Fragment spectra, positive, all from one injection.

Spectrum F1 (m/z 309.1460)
strong (>30%): 309.1459 [precursor] 120.0816 [C8H10N+] 292.1194 [C15H18NO5+ (NH3 lost)] 291.1346 [C15H19N2O4+ (H2O lost)] 277.1193 [C14H17N2O4+ (CH4O lost)]
medium (5-30%): 291.1718 246.1134 [C14H16NO3+ (CH5NO2 lost)] 180.1028 [C10H14NO2+] 264.1250 [C14H18NO4+ (CH3NO lost)] 124.0764 [C7H10NO+]
Best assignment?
Ion C15H21N2O5+, likely [M+H]+ of C15H20N2O5; structure open. Confidence 0.83. Elutes at 251 s.
Structure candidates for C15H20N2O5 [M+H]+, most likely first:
COC(=O)C(Cc1ccccc1)NC(=O)CCC(N)C(=O)O (in silico) 0.08
COC(=O)C(Cc1ccccc1)NC(CCC(N)=O)C(=O)O (in silico) 0.04
not listed 0.88

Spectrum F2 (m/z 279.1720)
strong (>30%): 86.0975 [C5H12N+] 279.1732 [precursor]
medium (5-30%): 120.0816 [C8H10N+] 262.1454 [C15H20NO3+ (NH3 lost)] 234.1130 [C13H16NO3+ (C2H7N lost)] 261.1238 262.1095 181.0984 [C9H13N2O2+ (C6H10O lost)] 150.1285 [C10H16N+] 149.0243 [C8H5O3+]
What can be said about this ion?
Ion C15H23N2O3+, likely [M+H]+ of C15H22N2O3; structure open. Confidence 0.83. Elutes at 247 s.

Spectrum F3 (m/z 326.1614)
strong (>30%): 326.1617 [precursor] 280.1557 [C15H22NO4+ (CH2O2 lost)] 95.0865 [C7H11+] 175.1128 [C12H15O+] 74.0249 [C2H4NO2+]
medium (5-30%): 203.1074 [C13H15O2+] 161.0965 [C11H13O+] 248.1285 [C14H18NO3+ (C2H6O3 lost)] 308.1148 202.1236 [C13H16NO+]
Which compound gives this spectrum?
Ion C16H24NO6+, likely [M+H]+ of C16H23NO6; structure open. Confidence 0.93. Elutes at 272 s.
Structure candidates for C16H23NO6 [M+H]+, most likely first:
COC(=O)C(C)C=CC=C(C)C1CNC(C(=O)O)C1CC(=O)O (in silico) 0.08
CC(=CC=CC(C)(C)C(=O)O)C1CNC(C(=O)O)C1CC(=O)O 0.04
COC(=O)C1NCC(C(C)=CC=CC(C)C(=O)O)C1CC(=O)O (in silico) 0.03
COC(=O)CC1C(C(C)=CC=CC(C)C(=O)O)CNC1C(=O)O (in silico) 0.03
not listed 0.82

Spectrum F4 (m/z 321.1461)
strong (>30%): 321.1464 [precursor]
medium (5-30%): 303.1346 [C16H19N2O4+ (H2O lost)] 304.1206 [C16H18NO5+ (NH3 lost)] 275.1395 [C15H19N2O3+ (CH2O2 lost)] 289.1194 [C15H17N2O4+ (CH4O lost)] 303.0970 261.1241 [C14H17N2O3+ (C2H4O2 lost)] 275.0929 [C15H15O5+ (CH6N2 lost)] 303.1710 258.1128 [C15H16NO3+ (CH5NO2 lost)]
Annotation?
Best ion formula, uncertain: C16H21N2O5+. Confidence 0.90. Elutes at 234 s.

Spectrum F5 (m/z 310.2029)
strong (>30%): 120.0816 [C8H10N+] 180.1027 [C10H14NO2+] 310.2022 [precursor]
medium (5-30%): 84.0455 [C4H6NO+] 121.0850 181.1062 292.1187 121.0657 [C8H9O+] 163.0760 [C10H11O2+] 186.0922
What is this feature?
The ion is C17H28NO4+. Confidence 0.94. Elutes at 260 s.

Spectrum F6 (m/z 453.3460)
strong (>30%): 453.3456 [precursor] 435.3351 [C24H43N4O3+ (H2O lost)] 114.0922 [C6H12NO+] 322.2502 [C18H32N3O2+] 209.1657 [C12H21N2O+]
medium (5-30%): 226.1922 [C12H24N3O+] 96.0818 [C6H10N+] 228.1602 [C12H22NO3+] 436.3382 340.2595
What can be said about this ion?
The ion is C24H45N4O4+. Likely class: Lactams. Confidence 0.99. Elutes at 277 s.

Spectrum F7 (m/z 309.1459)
strong (>30%): 309.1466 [precursor] 120.0816 [C8H10N+] 292.1195 [C15H18NO5+ (NH3 lost)] 138.0920 [C8H12NO+] 180.1028 [C10H14NO2+] 136.0764 [C8H10NO+]
medium (5-30%): 246.1137 [C14H16NO3+ (CH5NO2 lost)] 264.1242 [C14H18NO4+ (CH3NO lost)] 277.1207 [C14H17N2O4+ (CH4O lost)] 133.1020
What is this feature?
Ion C15H21N2O5+, likely [M+H]+ of C15H20N2O5; structure open. Confidence 0.94. Elutes at 272 s.
Structure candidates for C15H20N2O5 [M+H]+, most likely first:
COC(=O)C(Cc1ccccc1)NC(=O)C(N)CCC(=O)O 0.06
COC(=O)CC(N)C(=O)NC(Cc1ccccc1)C(=O)OC 0.05
COC(=O)C(Cc1ccccc1)NC(=O)CCC(N)C(=O)O (in silico) 0.03
not listed 0.86

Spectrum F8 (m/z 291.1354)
strong (>30%): 291.1357 [precursor] 99.0450 [C5H7O2+]
medium (5-30%): 273.1241 [C15H17N2O3+ (H2O lost)] 274.1087 [C15H16NO4+ (NH3 lost)] 246.1127 [C14H16NO3+ (CH3NO lost)] 132.0849 245.1280 259.1095 [C14H15N2O3+ (CH4O lost)] 273.0881 231.1165
Annotation?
The ion is C15H19N2O4+. Confidence 0.99. Elutes at 237 s.

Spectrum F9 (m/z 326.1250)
strong (>30%): 308.1146 [C15H18NO6+ (H2O lost)] 280.1558 326.1256 [precursor] 280.1199 [C14H18NO5+ (CH2O2 lost)] 248.0927 [C13H14NO4+ (C2H6O3 lost)] 175.1122 [C12H15O+] 308.1512 161.0966 [C11H13O+] 307.1303 117.0553 [C5H9O3+]
What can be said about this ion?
The ion is C15H20NO7+. Confidence 0.91. Elutes at 260 s.

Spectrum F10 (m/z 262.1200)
strong (>30%): 262.1199 [precursor] 217.0983 [C12H13N2O2+ (CH3NO lost)]
medium (5-30%): 220.0726 [C10H10N3O3+ (C3H6 lost)] 234.1248 [C12H16N3O2+ (CO lost)] 86.0975 [C5H12N+] 202.0621 [C10H8N3O2+ (C3H8O lost)] 69.0710 [C5H9+] 149.0353 [C7H5N2O2+]
weak (<5%): 173.1082 [C11H13N2+ (C2H3NO3 lost)] 216.1145 [C12H14N3O+ (CH2O2 lost)]
Annotation?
Imazapyr, C13H15N3O3, [M+H]+, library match (level 2). SMILES OC(=O)c1cccnc1C1=NC(C)(C(C)C)C(=O)N1. Elutes at 302 s.

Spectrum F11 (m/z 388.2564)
strong (>30%): 89.0607 [C4H9O2+] 133.0865 86.0975
medium (5-30%): 371.2299 [C16H35O9+ (NH3 lost)] 177.1132 [C8H17O4+] 112.0880 371.1199 199.1818 87.0450 [C4H7O2+] 353.1243
Which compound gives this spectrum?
The ion is C16H38NO9+. Likely class: Organooxygen compounds. Confidence 0.99. Elutes at 235 s.

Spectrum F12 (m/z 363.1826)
strong (>30%): 363.1863 [precursor] 317.1402 [C18H21O5+ (C2H6O lost)] 299.1297 [C18H19O4+ (C2H8O2 lost)] 345.1357 271.1346 [C17H19O3+ (C3H8O3 lost)] 257.1194 [C16H17O3+] 345.1756 285.1143 [C17H17O4+ (C3H10O2 lost)] 303.1261 [C17H19O5+ (C3H8O lost)] 119.0864 [C9H11+]
What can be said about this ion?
Ion C20H27O6+, likely [M+H]+ of C20H26O6; structure open. Confidence 0.92. Elutes at 347 s.

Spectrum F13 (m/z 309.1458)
strong (>30%): 309.1467 [precursor] 292.1198 [C15H18NO5+ (NH3 lost)] 120.0816 [C8H10N+] 291.1347 [C15H19N2O4+ (H2O lost)]
medium (5-30%): 246.1131 [C14H16NO3+ (CH5NO2 lost)] 166.0871 [C9H12NO2+] 264.1245 [C14H18NO4+ (CH3NO lost)] 263.1397 [C14H19N2O3+ (CH2O2 lost)] 277.1201 [C14H17N2O4+ (CH4O lost)] 218.1176
What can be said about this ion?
The ion is C15H21N2O5+. Confidence 0.99. Elutes at 240 s.

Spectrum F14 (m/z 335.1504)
strong (>30%): 335.1526 [precursor] 317.1416 [C18H21O5+ (H2O lost)] 271.1345 [C17H19O3+ (CH2O2 + H2O lost)] 289.1458 [C17H21O4+ (CH2O2 lost)] 229.1238 [C15H17O2+] 120.0584 [C8H8O+•] 215.1081 [C14H15O2+] 243.1397 [C16H19O2+ (C2H4O4 lost)] 275.1310
medium (5-30%): 257.1195 [C16H17O3+ (C2H6O3 lost)]
What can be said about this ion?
Ion C18H23O6+, likely [M+H]+ of C18H22O6; structure open. Confidence 0.91. Elutes at 339 s.

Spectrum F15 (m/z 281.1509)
strong (>30%): 281.1525 [precursor] 117.0555 [C5H9O3+] 180.1028 [C10H14NO2+] 120.0816 [C8H10N+]
medium (5-30%): 264.1253 [C14H18NO4+ (NH3 lost)] 263.1418 [C14H19N2O3+ (H2O lost)] 264.0890 263.1043 249.1238 [C13H17N2O3+ (CH4O lost)] 74.0612 [C3H8NO+]
What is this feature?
Ion C14H21N2O4+, likely [M+H]+ of C14H20N2O4; structure open. Confidence 0.96. Elutes at 243 s.

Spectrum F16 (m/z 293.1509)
strong (>30%): 293.1507 [precursor] 261.1243 [C14H17N2O3+ (CH4O lost)] 248.1290 [C14H18NO3+ (CH3NO lost)]
medium (5-30%): 276.1245 [C15H18NO4+ (NH3 lost)] 275.1387 220.1341 [C13H18NO2+ (C2H3NO2 lost)] 262.1083 [C14H16NO4+ (CH5N lost)] 202.1234 [C13H16NO+ (C2H5NO3 lost)] 124.0765 [C7H10NO+] 230.1185 [C14H16NO2+ (CH5NO2 lost)]
Which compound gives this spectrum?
Ion C15H21N2O4+, likely [M+H]+ of C15H20N2O4; structure open. Confidence 0.72. Elutes at 269 s.

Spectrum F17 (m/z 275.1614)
strong (>30%): 86.0975 [C5H12N+] 146.1182 [C7H16NO2+]
medium (5-30%): 84.0455 [C4H6NO+] 258.1345 [C12H20NO5+ (NH3 lost)] 130.0506 [C5H8NO3+] 212.1289 [C11H18NO3+ (CH5NO2 lost)] 198.1135 [C10H16NO3+ (C2H7NO2 lost)] 275.1624 [precursor]
weak (<5%): 184.1343 [C10H18NO2+ (C2H5NO3 lost)] 87.1008
Best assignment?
Level 3: related to the [M+H]+ ion of gamma-Glutamylleucine, CC(C)CC(NC(=O)CCC(N)C(=O)O)C(=O)O, with +CH2 (+14.0157 Da). That gives C12H22N2O5 ([M+H]+). Most simply one more CH2 (methylated form or homolog), position undetermined. Elutes at 236 s.

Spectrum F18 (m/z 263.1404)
strong (>30%): 263.1405 [precursor] 245.1305 [C14H17N2O2+ (H2O lost)]
medium (5-30%): 246.1128 [C14H16NO3+ (NH3 lost)] 231.1142 [C13H15N2O2+ (CH4O lost)] 218.1193 [C13H16NO2+ (CH3NO lost)] 175.0889 157.0762 [C10H9N2+] 204.1025 [C12H14NO2+ (C2H5NO lost)] 246.0749 232.0972 [C13H14NO3+ (CH5N lost)]
What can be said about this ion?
Best ion formula, uncertain: C14H19N2O3+. Confidence 0.81. Elutes at 239 s.

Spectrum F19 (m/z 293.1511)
strong (>30%): 293.1517 [precursor] 262.1086 [C14H16NO4+ (CH5N lost)]
medium (5-30%): 276.1242 [C15H18NO4+ (NH3 lost)] 275.1395 [C15H19N2O3+ (H2O lost)] 248.1289 [C14H18NO3+ (CH3NO lost)] 261.1251 [C14H17N2O3+ (CH4O lost)] 114.0920 [C6H12NO+] 276.1613 124.0765 [C7H10NO+] 188.0710 [C11H10NO2+]
Best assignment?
Ion C15H21N2O4+, likely [M+H]+ of C15H20N2O4; structure open. Confidence 0.84. Elutes at 255 s.
Structure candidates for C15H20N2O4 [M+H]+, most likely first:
Epiderstatin, CC1CC(C)C(O)=NC1=CC(=O)CC1CC(=O)N=C(O)C1 0.14
Bripiodionen, CC(C)C1OC(=C2C(=O)C(CC(N)=O)N=C2O)C=CC1C 0.10
not listed 0.76

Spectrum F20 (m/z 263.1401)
strong (>30%): 263.1411 [precursor]
medium (5-30%): 152.0714 [C8H10NO2+] 58.0664 [C3H8N+] 246.1130 [C14H16NO3+ (NH3 lost)] 217.1213 203.1057 175.1126 [C12H15O+ (C2H4N2O2 lost)] 218.1180 [C13H16NO2+ (CH3NO lost)] 121.1020 189.0913 [C12H13O2+ (C2H6N2O lost)]
Annotation?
Best ion formula, uncertain: C14H19N2O3+. Confidence 0.89. Elutes at 289 s.

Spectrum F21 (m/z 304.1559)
strong (>30%): 182.1185 [C10H16NO2+ (piece *C1CC2CCC(C1C(=O)OC)N2C)] 304.1559 [precursor]
medium (5-30%): 82.0663 [C5H8N+] 105.0344 [C7H5O+ benzoyl] 183.1219 150.0921 [C9H12NO+]
weak (<5%): 119.0499 [C8H7O+] 108.0817 [C7H10N+] 230.1863
Annotation?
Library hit: Cocaine; C17H21NO4; [M+H]+; COC(=O)C1C(OC(=O)c2ccccc2)CC2CCC1N2C. Elutes at 317 s.

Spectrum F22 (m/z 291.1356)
strong (>30%): 291.1356 [precursor] 245.1312 [C14H17N2O2+ (CH2O2 lost)]
medium (5-30%): 124.0765 [C7H10NO+] 99.0451 [C5H7O2+] 246.1130 [C14H16NO3+ (CH3NO lost)] 273.1236 [C15H17N2O3+ (H2O lost)] 274.1089 [C15H16NO4+ (NH3 lost)] 86.0975 [C5H12N+] 247.1455 [C14H19N2O2+ (CO2 lost)] 274.1454
What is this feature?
The ion is C15H19N2O4+. Confidence 0.99. Elutes at 258 s.

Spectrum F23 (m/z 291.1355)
strong (>30%): 291.1340 [precursor] 169.0868 [C9H13O3+]
medium (5-30%): 246.1128 [C14H16NO3+ (CH3NO lost)] 273.1233 202.1235 [C13H16NO+ (C2H3NO3 lost)] 109.0657 [C7H9O+] 215.1201 [C13H15N2O+ (C2H4O3 lost)] 274.1094 [C15H16NO4+ (NH3 lost)] 101.0607 [C5H9O2+] 127.0760 [C7H11O2+]
What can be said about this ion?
The ion is C15H19N2O4+. May be an in-source fragment. Confidence 0.99. Elutes at 282 s.

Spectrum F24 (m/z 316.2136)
strong (>30%): 102.0923 [C5H12NO+]
medium (5-30%): 316.2168 [precursor] 86.0975 [C5H12N+] 123.1176 [C9H15+] 157.1343 81.0710 [C6H9+] 62.0613 [C2H8NO+] 84.0819 [C5H10N+] 185.1298
weak (<5%): 115.0399 [C5H7O3+]
Best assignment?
Ion C16H30NO5+, likely [M+H]+ of C16H29NO5; structure open. Confidence 0.93. Elutes at 246 s.
Structure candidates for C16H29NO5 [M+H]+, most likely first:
COC(=O)CCC(=O)OCCN1C(C)(C)CC(O)CC1(C)C 0.10
CC1(C)CC(OC(=O)CCCC(=O)O)CC(C)(C)N1CCO (in silico) 0.04
COC(=O)CCC(=O)OC1CC(C)(C)N(CCO)C(C)(C)C1 (in silico) 0.04
not listed 0.82

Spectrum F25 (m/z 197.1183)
strong (>30%): 179.1074 [C11H15O2+ (H2O lost)] 197.1179 [precursor] 135.1175 [C10H15+ (CH2O3 lost)] 107.0865 [C8H11+ (C3H6O3 lost)] 133.1019
medium (5-30%): 161.0969 [C11H13O+ (2 H2O lost)] 93.0709 [C7H9+] 137.0604 [C8H9O2+ (C3H8O lost)] 137.0967 [C9H13O+ (C2H4O2 lost)] 119.0864 [C9H11+ (C2H6O3 lost)]
What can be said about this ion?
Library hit: Loliolide; C11H16O3; [M+H]+; C1(=O)C=C2C(C)(C)CC(O)CC2(C)O1. Elutes at 317 s.

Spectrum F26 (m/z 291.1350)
strong (>30%): 291.1350 [precursor]
medium (5-30%): 245.1310 [C14H17N2O2+ (CH2O2 lost)] 273.1241 [C15H17N2O3+ (H2O lost)] 274.1089 [C15H16NO4+ (NH3 lost)] 246.1130 [C14H16NO3+ (CH3NO lost)] 259.1457 86.0976 [C5H12N+] 259.1098 [C14H15N2O3+ (CH4O lost)] 240.1254 228.1019
Annotation?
The ion is C15H19N2O4+. Confidence 0.99. Elutes at 248 s.

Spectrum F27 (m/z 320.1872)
strong (>30%): 320.1884 [precursor]
medium (5-30%): 120.0584 [C8H8O+•] 303.1353 302.1444
weak (<5%): 303.0977 275.1400 289.1202 173.0978 [C12H13O+] 274.1467 [C16H20NO3+ (C2H6O lost)] 159.0817 [C11H11O+]
What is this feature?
The ion is C18H26NO4+. Confidence 0.94. Elutes at 237 s.

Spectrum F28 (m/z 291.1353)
strong (>30%): 291.1350 [precursor] 169.0868 [C9H13O3+]
medium (5-30%): 273.1239 [C15H17N2O3+ (H2O lost)] 246.1134 [C14H16NO3+ (CH3NO lost)] 101.0606 [C5H9O2+] 245.1286 [C14H17N2O2+ (CH2O2 lost)] 274.1090 [C15H16NO4+ (NH3 lost)] 260.0916 109.0658 [C7H9O+] 124.0768 [C7H10NO+]
Identity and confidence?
The ion is C15H19N2O4+. Confidence 0.99. Elutes at 269 s.

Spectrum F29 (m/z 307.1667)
strong (>30%): 307.1674 [precursor] 275.1400 [C15H19N2O3+ (CH4O lost)] 289.1558 [C16H21N2O3+ (H2O lost)]
medium (5-30%): 289.1175 290.1044 137.0465 261.1223 262.1094 [C14H16NO4+ (C2H7N lost)] 290.1401 [C16H20NO4+ (NH3 lost)] 275.1055
What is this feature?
The ion is C16H23N2O4+. Confidence 0.97. Elutes at 253 s.

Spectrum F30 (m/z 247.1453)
strong (>30%): 247.1458 [precursor]
medium (5-30%): 229.1353 [C14H17N2O+ (H2O lost)] 230.1183 [C14H16NO2+ (NH3 lost)] 202.1233 [C13H16NO+ (CH3NO lost)]
weak (<5%): 173.0970 [C12H13O+ (C2H6N2O lost)] 201.0907 202.1595 159.0809 [C11H11O+ (C3H8N2O lost)] 131.0860 [C10H11+] 159.1176 [C12H15+ (C2H4N2O2 lost)]
Annotation?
The ion is C14H19N2O2+. Confidence 0.92. Elutes at 247 s.

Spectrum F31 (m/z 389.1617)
strong (>30%): 389.1633 [precursor] 371.1512 [C21H23O6+ (H2O lost)] 343.1570 [C20H23O5+ (CH2O2 lost)] 325.1447 [C20H21O4+ (CH2O2 + H2O lost)] 95.0867 [C7H11+] 83.0503 [C5H7O+] 107.0867 [C8H11+] 135.0810 119.0866 [C9H11+] 95.0502 [C6H7O+]
What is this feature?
Ion C21H25O7+, likely [M+H]+ of C21H24O7; structure open. Confidence 0.83. Elutes at 345 s.
Structure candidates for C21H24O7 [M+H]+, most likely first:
11,12-Epoxypukalide, C=C(C)C1CCC23OC2C(CC2(C)OC2c2cc(C(=O)OC)c(o2)C1)OC3=O 0.15
Basiliolide B, C=CC1(C)CCC2C(C)(C(=O)OC)C3C=C4C=C(OC)OC(=O)C1C42OC3=O 0.03
not listed 0.82

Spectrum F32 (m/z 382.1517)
strong (>30%): 364.1420 [C18H22NO7+ (H2O lost)] 382.1517 [precursor] 365.1236 [C18H21O8+ (NH3 lost)] 215.1074 [C14H15O2+] 273.1137 [C16H17O4+] 159.0809 [C11H11O+] 319.1207 [C17H19O6+ (CH5NO2 lost)] 301.1099 [C17H17O5+ (CH7NO3 lost)] 187.1134 [C13H15O+] 347.1162 [C18H19O7+ (H2O + NH3 lost)]
Which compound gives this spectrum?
The ion is C18H24NO8+. Confidence 1.00. Elutes at 274 s.

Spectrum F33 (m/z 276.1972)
strong (>30%): 276.1974 [precursor]
medium (5-30%): 232.1343 [C14H18NO2+ (C3H8 lost)] 130.0870 [C6H12NO2+] 245.1297 120.0815 [C8H10N+] 86.0974 [C5H12N+]
weak (<5%): 204.1391 [C13H18NO+ (C4H8O lost)] 190.1234 [C12H16NO+ (C5H10O lost)] 187.1124 [C13H15O+ (C4H11NO lost)] 161.0969 [C11H13O+]
Best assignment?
The ion is C17H26NO2+. Confidence 0.99. Elutes at 261 s.

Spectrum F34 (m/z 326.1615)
strong (>30%): 280.1554 [C15H22NO4+ (CH2O2 lost)] 326.1611 [precursor]
medium (5-30%): 80.0506 [C5H6N+] 95.0865 [C7H11+] 175.1127 [C12H15O+] 308.1144 161.0970 [C11H13O+] 207.1389 [C13H19O2+] 166.0867 [C9H12NO2+] 140.0711 [C7H10NO2+]
What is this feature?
Ion C16H24NO6+, likely [M+H]+ of C16H23NO6; structure open. Confidence 0.98. Elutes at 254 s.

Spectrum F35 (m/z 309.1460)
strong (>30%): 120.0816 [C8H10N+] 180.1027 [C10H14NO2+]
medium (5-30%): 84.0455 [C4H6NO+] 309.1458 [precursor] 292.1190 [C15H18NO5+ (NH3 lost)] 121.0656 [C8H9O+] 130.0506 [C5H8NO3+] 163.0761 [C10H11O2+] 186.0921 [C12H12NO+] 121.0848
What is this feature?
Ion C15H21N2O5+, likely [M+H]+ of C15H20N2O5; structure open. Confidence 0.99. Elutes at 262 s.
Structure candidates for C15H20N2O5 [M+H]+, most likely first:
COC(=O)C(Cc1ccccc1)NC(=O)CCC(N)C(=O)O (in silico) 0.23
not listed 0.77

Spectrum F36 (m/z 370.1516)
strong (>30%): 352.1408 [C17H22NO7+ (H2O lost)] 370.1520 [precursor] 335.1134 [C17H19O7+ (H2O + NH3 lost)] 85.0296 [C4H5O2+] 137.0609 [C8H9O2+] 105.0708 [C8H9+] 161.0962 [C11H13O+] 173.0969 [C12H13O+] 109.0657 [C7H9O+] 121.0653 [C8H9O+]
What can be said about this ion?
The ion is C17H24NO8+. Confidence 1.00. Elutes at 271 s.

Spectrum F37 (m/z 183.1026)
strong (>30%): 123.0812 125.0604 [C7H9O2+ (C3H6O lost)] 137.0967 [C9H13O+ (CH2O2 lost)] 99.0450 [C5H7O2+ (C5H8O lost)] 165.0917 [C10H13O2+ (H2O lost)] 183.1019 [precursor] 95.0865 [C7H11+ (C3H4O3 lost)] 124.0765 97.0657 [C6H9O+ (C4H6O2 lost)]
medium (5-30%): 93.0709 [C7H9+ (C3H6O3 lost)]
Best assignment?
The ion is C10H15O3+. Confidence 1.00. Elutes at 253 s.

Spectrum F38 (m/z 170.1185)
strong (>30%): 112.0765 [C6H10NO+ (C3H6O lost)] 97.1021 [C7H13+ (C2H3NO2 lost)] 125.0968 [C8H13O+ (CH3NO lost)] 170.1182 [precursor] 107.0864 [C8H11+ (CH5NO2 lost)] 83.0866 [C6H11+ (C3H5NO2 lost)] 124.1128 [C8H14N+ (CH2O2 lost)] 79.0553 [C6H7+ (C3H9NO2 lost)] 55.0554 [C4H7+] 111.0449 [C6H7O2+ (C3H9N lost)]
Best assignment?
The ion is C9H16NO2+. Confidence 1.00. Elutes at 253 s.

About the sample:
Listed for the study as a whole: Synechococcus, environmental samples
Acquired on: Q Exactive
Method: Pos mode, MS2
Project: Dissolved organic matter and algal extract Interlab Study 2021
Tags: Marine water, Phytoplankton
